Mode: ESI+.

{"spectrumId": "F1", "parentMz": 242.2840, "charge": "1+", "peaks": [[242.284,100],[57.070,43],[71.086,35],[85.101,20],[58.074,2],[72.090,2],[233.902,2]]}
Peaks explained: 85.101 C6H13+, 71.086 C5H11+, 57.070 C4H9+. Composition C16H36N+; not identified further. Class: Organonitrogen compounds. Eluted at 4.8 min.

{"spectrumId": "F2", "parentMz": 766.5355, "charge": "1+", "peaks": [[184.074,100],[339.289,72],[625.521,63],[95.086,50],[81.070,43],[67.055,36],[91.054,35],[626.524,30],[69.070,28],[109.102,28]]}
Peaks explained: 339.289 C21H39O3+, 184.074 C5H15NO4P+, 95.086 C7H11+, 81.070 C6H9+. Composition C43H77NO8P+; not identified further. Eluted at 4.5 min.

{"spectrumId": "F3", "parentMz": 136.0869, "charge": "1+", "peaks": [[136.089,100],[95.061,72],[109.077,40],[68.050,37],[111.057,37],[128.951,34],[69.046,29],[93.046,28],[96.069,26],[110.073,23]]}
Assigned ions: 95.061 C5H7N2+, 69.046 C3H5N2+, 68.050 C4H6N+. Composition C7H10N3+; not identified further. Eluted at 4.6 min.

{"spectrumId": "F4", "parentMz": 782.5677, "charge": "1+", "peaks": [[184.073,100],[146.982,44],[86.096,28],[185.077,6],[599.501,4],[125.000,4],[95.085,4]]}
Peaks explained: 146.982 C2H5NaO4P+, 86.096 C5H12N+. Composition C42H82NNaO8P+; not identified further. Eluted at 5.2 min.

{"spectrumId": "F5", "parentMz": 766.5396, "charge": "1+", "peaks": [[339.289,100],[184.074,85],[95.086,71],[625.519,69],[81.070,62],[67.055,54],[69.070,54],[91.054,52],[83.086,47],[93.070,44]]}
Composition C43H77NO8P+; not identified further. Class: Glycerophospholipids. Eluted at 4.7 min.

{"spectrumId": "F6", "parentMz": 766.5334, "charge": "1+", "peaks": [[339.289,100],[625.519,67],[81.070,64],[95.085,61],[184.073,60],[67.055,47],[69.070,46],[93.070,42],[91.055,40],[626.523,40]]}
Fragment formulas: 339.289 C21H39O3+, 184.073 C5H15NO4P+, 95.085 C7H11+, 81.070 C6H9+, 69.070 C5H9+, 67.055 C5H7+. Composition C43H77NO8P+; not identified further. Eluted at 4.9 min.

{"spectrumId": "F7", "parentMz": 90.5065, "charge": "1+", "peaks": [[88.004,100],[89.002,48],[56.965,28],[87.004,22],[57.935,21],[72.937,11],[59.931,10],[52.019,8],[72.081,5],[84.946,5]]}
Not annotated. Eluted at 4.8 min.

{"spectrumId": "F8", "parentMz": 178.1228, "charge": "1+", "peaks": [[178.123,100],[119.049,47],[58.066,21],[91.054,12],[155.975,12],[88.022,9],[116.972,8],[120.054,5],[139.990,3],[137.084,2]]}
Fragment formulas: 119.049 C8H7O+, 91.054 C7H7+, 58.066 C3H8N+. Composition C11H16NO+; not identified further. Eluted at 4.5 min.
Chance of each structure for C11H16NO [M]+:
  (3-formylphenyl)methyl-trimethylazanium, C[N+](C)(C)Cc1cccc(C=O)c1 0.34
  (2-formylphenyl)methyl-trimethylazanium, C[N+](C)(C)Cc1ccccc1C=O 0.27
  trimethyl(phenacyl)azanium, C[N+](C)(C)CC(=O)c1ccccc1 0.16
  (4-formylphenyl)methyl-trimethylazanium, C[N+](C)(C)Cc1ccc(C=O)cc1 0.04
  not listed 0.19

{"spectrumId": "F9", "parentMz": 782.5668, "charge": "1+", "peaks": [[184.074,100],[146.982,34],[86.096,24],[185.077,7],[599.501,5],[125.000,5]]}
Peaks explained: 146.982 C2H5NaO4P+, 86.096 C5H12N+. Composition C42H82NNaO8P+; not identified further. Eluted at 4.9 min.

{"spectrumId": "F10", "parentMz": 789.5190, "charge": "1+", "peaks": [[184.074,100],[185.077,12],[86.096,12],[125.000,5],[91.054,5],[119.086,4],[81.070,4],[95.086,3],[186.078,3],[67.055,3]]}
No annotation. Eluted at 4.8 min.

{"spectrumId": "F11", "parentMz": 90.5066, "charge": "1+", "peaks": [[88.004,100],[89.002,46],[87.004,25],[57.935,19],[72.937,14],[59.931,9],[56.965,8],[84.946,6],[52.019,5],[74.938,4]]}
Not annotated. Eluted at 5.2 min.

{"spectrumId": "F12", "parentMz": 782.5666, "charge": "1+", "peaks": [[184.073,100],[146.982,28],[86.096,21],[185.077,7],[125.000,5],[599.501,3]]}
Peaks explained: 146.982 C2H5NaO4P+, 86.096 C5H12N+. Composition C42H82NNaO8P+; not identified further. Eluted at 4.7 min.

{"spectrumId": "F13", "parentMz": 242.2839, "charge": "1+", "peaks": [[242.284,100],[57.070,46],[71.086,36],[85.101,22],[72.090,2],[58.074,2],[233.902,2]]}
Fragments: 85.101 C6H13+, 71.086 C5H11+, 57.070 C4H9+. Composition C16H36N+; not identified further. Eluted at 5.2 min.

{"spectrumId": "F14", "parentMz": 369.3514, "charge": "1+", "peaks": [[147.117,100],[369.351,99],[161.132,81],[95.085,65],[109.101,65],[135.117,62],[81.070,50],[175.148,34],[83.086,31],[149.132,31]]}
Main product ions: 161.132 C12H17+, 147.117 C11H15+, 135.117 C10H15+, 109.101 C8H13+, 95.085 C7H11+, 81.070 C6H9+. Composition C27H45+; not identified further. Eluted at 5.2 min.

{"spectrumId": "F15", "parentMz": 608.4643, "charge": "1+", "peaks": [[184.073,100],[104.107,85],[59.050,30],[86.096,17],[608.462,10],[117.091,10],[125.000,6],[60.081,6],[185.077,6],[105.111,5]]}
Lipid: LPC 24:0 (C32H66NO7P, [M+H]+). Eluted at 5.2 min.

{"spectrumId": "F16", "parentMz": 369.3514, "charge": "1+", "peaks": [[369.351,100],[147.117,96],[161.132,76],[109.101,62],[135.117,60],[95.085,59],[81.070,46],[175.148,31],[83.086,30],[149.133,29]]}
Main product ions: 161.132 C12H17+, 147.117 C11H15+, 135.117 C10H15+, 109.101 C8H13+, 95.085 C7H11+, 81.070 C6H9+. Composition C27H45+; not identified further. Eluted at 5.1 min.

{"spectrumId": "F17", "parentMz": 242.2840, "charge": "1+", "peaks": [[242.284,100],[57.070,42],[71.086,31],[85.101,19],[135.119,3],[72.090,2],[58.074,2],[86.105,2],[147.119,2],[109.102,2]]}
Composition C16H36N+; not identified further. Eluted at 4.6 min.

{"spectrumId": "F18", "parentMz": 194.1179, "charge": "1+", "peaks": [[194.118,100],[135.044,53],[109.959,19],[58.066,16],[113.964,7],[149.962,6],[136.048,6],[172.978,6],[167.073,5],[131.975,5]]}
Peaks explained: 135.044 C8H7O2+, 58.066 C3H8N+. Composition C11H16NO2+; not identified further. Eluted at 5.1 min.
Chance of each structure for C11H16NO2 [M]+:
  (4-carboxyphenyl)methyl-trimethylazanium, C[N+](C)(C)Cc1ccc(C(=O)O)cc1 0.22
  (3-carboxyphenyl)methyl-trimethylazanium, C[N+](C)(C)Cc1cccc(C(=O)O)c1 0.06
  not listed 0.72

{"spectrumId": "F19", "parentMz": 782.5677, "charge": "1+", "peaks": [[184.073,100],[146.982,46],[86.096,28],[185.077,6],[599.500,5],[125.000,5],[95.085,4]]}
Main product ions: 146.982 C2H5NaO4P+, 86.096 C5H12N+. Composition C42H82NNaO8P+; not identified further. Eluted at 5.0 min.

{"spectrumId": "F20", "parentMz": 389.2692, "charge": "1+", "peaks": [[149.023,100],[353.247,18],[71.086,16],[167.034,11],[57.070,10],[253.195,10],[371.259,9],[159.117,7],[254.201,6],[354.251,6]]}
Fragment formulas: 353.247 C24H33O2+, 167.034 C8H7O4+, 149.023 C8H5O3+, 71.086 C5H11+. Composition C24H37O4+; not identified further. Eluted at 4.6 min.

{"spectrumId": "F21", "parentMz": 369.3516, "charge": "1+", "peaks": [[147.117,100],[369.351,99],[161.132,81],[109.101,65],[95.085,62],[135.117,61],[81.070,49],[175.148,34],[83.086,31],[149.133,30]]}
Peaks explained: 161.132 C12H17+, 147.117 C11H15+, 109.101 C8H13+. Composition C27H45+; not identified further. Class: Steroids and steroid derivatives. Eluted at 4.9 min.

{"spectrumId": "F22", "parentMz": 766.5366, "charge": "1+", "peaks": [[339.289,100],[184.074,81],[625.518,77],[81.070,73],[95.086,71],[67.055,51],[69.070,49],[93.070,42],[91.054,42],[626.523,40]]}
Fragment formulas: 339.289 C21H39O3+, 184.074 C5H15NO4P+, 95.086 C7H11+, 81.070 C6H9+, 69.070 C5H9+, 67.055 C5H7+. Composition C43H77NO8P+; not identified further. Class: Glycerophospholipids. Eluted at 5.0 min.

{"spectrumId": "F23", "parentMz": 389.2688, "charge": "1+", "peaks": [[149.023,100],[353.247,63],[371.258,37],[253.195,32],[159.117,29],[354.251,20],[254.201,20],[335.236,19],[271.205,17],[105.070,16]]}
Fragment formulas: 371.258 C24H35O3+, 353.247 C24H33O2+, 149.023 C8H5O3+. Composition C24H37O4+; not identified further. Eluted at 5.0 min.

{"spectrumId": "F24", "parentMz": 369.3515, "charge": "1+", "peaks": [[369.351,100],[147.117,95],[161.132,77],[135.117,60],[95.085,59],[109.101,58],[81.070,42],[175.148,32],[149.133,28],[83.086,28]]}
Fragments: 161.132 C12H17+, 147.117 C11H15+, 135.117 C10H15+. Composition C27H45+; not identified further. Eluted at 4.5 min.

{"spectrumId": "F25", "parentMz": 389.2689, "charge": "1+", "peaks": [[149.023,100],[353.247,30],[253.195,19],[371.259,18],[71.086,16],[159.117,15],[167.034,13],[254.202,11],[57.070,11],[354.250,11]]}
Peaks explained: 371.259 C24H35O3+, 353.247 C24H33O2+, 253.195 C19H25+, 149.023 C8H5O3+. Composition C24H37O4+; not identified further. Eluted at 5.1 min.

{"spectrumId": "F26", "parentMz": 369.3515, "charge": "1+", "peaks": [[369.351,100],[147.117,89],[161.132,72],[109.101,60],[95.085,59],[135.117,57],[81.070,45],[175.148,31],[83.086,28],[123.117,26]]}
Assigned ions: 161.132 C12H17+, 147.117 C11H15+, 109.101 C8H13+, 95.085 C7H11+. Composition C27H45+; not identified further. Class: Steroids and steroid derivatives. Eluted at 4.7 min.

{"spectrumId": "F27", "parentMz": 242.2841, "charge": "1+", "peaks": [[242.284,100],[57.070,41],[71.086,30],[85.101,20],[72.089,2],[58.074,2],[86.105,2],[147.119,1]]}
Fragments: 85.101 C6H13+, 71.086 C5H11+, 57.070 C4H9+. Composition C16H36N+; not identified further. Eluted at 5.0 min.

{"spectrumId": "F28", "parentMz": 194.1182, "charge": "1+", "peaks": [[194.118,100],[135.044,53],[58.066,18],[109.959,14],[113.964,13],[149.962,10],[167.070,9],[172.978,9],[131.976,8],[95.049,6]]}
Peaks explained: 135.044 C8H7O2+, 95.049 C6H7O+, 58.066 C3H8N+. Composition C11H16NO2+; not identified further. Eluted at 5.3 min.
Chance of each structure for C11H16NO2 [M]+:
  (4-carboxyphenyl)methyl-trimethylazanium, C[N+](C)(C)Cc1ccc(C(=O)O)cc1 0.22
  (3-carboxyphenyl)methyl-trimethylazanium, C[N+](C)(C)Cc1cccc(C(=O)O)c1 0.06
  not listed 0.72

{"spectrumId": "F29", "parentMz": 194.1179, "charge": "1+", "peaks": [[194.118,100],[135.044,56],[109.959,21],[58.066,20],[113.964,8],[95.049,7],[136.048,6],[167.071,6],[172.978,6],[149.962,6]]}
Fragments: 135.044 C8H7O2+, 95.049 C6H7O+, 58.066 C3H8N+. Composition C11H16NO2+; not identified further. Eluted at 4.9 min.
Chance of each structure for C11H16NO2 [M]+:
  (4-carboxyphenyl)methyl-trimethylazanium, C[N+](C)(C)Cc1ccc(C(=O)O)cc1 0.22
  (3-carboxyphenyl)methyl-trimethylazanium, C[N+](C)(C)Cc1cccc(C(=O)O)c1 0.06
  not listed 0.72

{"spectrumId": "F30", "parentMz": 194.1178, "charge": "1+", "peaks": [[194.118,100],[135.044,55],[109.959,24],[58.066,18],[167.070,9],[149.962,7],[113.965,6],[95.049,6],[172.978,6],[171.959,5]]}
Fragment formulas: 135.044 C8H7O2+, 95.049 C6H7O+, 58.066 C3H8N+. Composition C11H16NO2+; not identified further. Eluted at 4.7 min.
Chance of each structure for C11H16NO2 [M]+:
  (4-carboxyphenyl)methyl-trimethylazanium, C[N+](C)(C)Cc1ccc(C(=O)O)cc1 0.22
  (3-carboxyphenyl)methyl-trimethylazanium, C[N+](C)(C)Cc1cccc(C(=O)O)c1 0.06
  not listed 0.72

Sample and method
Mass spectrometer: Q-Exactive
Sample: run type: blank; method: C18 reversed-phase, positive mode, Q-Exactive
Data set: Mouse Blood Metabolites
